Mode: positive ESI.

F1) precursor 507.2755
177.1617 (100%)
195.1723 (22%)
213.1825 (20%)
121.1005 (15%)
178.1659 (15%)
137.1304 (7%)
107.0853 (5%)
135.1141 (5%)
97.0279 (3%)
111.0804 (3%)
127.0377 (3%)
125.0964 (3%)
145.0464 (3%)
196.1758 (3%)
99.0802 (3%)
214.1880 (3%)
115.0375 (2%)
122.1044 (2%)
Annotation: Fragments: 213.1825 C13H25O2+, 195.1723 C13H23O+, 177.1617 C13H21+, 137.1304 C10H17+, 121.1005 C9H13+, 107.0853 C8H11+. The ion is C24H43O11+. Class: Prenol lipids. Retention 3.9 min.

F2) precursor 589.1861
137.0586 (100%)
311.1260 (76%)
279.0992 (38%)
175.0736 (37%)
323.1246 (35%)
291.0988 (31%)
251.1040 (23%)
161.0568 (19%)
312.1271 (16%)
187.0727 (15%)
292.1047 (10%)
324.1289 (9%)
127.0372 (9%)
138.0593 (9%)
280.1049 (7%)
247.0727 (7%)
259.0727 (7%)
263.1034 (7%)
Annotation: Fragment formulas: 311.1260 C19H19O4+, 279.0992 C18H15O3+, 137.0586 C8H9O2+. The ion is C29H33O13+. Retention 3.8 min.

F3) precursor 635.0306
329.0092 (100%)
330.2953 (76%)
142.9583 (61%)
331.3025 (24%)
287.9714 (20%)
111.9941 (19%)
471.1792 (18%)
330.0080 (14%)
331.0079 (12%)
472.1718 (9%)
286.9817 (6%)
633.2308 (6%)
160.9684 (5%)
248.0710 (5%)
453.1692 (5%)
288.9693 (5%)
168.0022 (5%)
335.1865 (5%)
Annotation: No confident match or formula. Retention 6.2 min.

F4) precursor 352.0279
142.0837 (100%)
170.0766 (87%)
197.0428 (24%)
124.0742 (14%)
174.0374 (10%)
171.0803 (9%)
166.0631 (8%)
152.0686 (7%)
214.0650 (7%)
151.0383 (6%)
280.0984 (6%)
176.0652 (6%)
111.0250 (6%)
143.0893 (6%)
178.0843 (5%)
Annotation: Unassigned. Retention 4.7 min.

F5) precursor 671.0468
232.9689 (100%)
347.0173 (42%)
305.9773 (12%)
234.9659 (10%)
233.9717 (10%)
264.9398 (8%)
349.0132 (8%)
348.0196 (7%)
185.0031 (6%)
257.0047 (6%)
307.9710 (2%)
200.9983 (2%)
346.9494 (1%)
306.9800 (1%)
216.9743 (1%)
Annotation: Not annotated. Retention 4.9 min.

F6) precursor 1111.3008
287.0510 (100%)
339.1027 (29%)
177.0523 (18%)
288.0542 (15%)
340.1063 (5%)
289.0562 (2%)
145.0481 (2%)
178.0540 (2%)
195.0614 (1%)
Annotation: COc1cc(C=CC(=O)OC2C(OC3C(Oc4c(-c5ccc(O)cc5)oc5cc(OC6OC(CO)C(OC7OC(CO)C(O)C(O)C7O)C(O)C6O)cc(O)c5c4=O)OC(CO)C(O)C3O)OC(CO)C(O)C2O)ccc1O or a close isomer (C49H58O29, [M+H]+). Class: Flavonoids. Retention 4.1 min.

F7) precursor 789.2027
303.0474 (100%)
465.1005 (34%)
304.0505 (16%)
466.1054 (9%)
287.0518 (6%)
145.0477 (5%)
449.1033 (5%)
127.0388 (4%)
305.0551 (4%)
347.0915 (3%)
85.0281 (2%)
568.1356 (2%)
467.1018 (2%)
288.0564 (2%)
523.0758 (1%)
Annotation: Assigned ions: 465.1005 C21H21O12+, 449.1033 C21H21O11+, 303.0474 C15H11O7+, 145.0477 C6H9O4+. The ion is C33H41O22+. Class: Flavonoids. Retention 3.5 min.

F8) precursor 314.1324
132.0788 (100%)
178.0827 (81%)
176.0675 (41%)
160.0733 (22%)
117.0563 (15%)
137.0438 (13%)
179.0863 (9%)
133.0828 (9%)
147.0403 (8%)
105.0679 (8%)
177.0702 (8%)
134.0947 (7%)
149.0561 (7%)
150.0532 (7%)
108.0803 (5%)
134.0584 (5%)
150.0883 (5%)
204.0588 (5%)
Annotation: Unknown. Retention 4.3 min.

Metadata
Source given for the study: food metagenome
MS platform: maXis
Food category: food_source_plant
Setting: solid material, frozen
Method: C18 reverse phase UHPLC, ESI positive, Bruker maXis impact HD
Material: Green_garlic_tops
Extract: ethanol-water (19:1)
Title: GFOP - Food - Beverage - Data set 1
Keywords: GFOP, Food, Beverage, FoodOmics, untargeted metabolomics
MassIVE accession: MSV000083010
